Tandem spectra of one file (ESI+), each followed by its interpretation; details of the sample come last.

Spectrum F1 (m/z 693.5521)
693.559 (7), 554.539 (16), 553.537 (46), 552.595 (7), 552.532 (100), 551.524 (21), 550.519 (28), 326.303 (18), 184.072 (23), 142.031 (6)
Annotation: Composition C37H78N2O7P+; not identified further. Class: Organic phosphoric acids and derivatives. It comes off at 8.2 min.
Peaks:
184.072 C5H15NO4P+
550.519 C35H68NO3+
552.532 C35H70NO3+
693.559 C37H78N2O7P+ precursor

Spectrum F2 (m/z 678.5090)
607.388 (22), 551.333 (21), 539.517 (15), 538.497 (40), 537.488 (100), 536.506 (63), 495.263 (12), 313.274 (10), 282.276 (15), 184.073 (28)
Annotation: Composition C36H73NO8P+; not identified further. Class: Glycerophospholipids. It comes off at 10.6 min.
Peaks:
184.073 C5H15NO4P+
313.274 C19H37O3+
536.506 C34H66NO3+
537.488 C34H65O4+

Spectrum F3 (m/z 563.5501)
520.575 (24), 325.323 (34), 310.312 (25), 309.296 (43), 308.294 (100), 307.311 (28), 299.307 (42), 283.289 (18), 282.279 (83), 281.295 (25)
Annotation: Composition C36H71N2O2+; not identified further. Class: Fatty Acyls. It comes off at 11.0 min.
Peaks:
281.295 C18H37N2+
282.279 C18H36NO+
307.311 C20H39N2+
308.294 C20H38NO+
310.312 C20H40NO+
325.323 C20H41N2O+

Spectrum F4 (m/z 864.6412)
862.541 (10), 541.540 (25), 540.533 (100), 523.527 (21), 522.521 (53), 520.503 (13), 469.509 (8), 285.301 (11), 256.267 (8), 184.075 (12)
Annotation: Ion C46H90NO13+, likely [M+H]+ of C46H89NO13; structure open. Class: Sphingolipids. It comes off at 11.1 min.
Peaks:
184.075 C12H10NO+
522.521 C34H68NO2+
540.533 C34H70NO3+

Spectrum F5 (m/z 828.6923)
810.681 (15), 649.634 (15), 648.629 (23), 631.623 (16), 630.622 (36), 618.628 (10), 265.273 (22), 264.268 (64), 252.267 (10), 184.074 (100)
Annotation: Tentative: HexCer 42:1;O3 (C48H93NO9, [M+H]+). (hexosylceramide). It comes off at 11.5 min.
Peaks:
184.074 C9H12O4+•
252.267 C17H34N+
264.268 C18H34N+
630.622 C42H80NO2+
810.681 C48H92NO8+

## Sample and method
Organism listed for the study: Pseudomonas aeruginosa group
MS platform: maXis
Run details: material: sputum culture in artificial CF medium; setting: pH 7; health: cystic fibrosis
Data set: WinCF pH Experiments
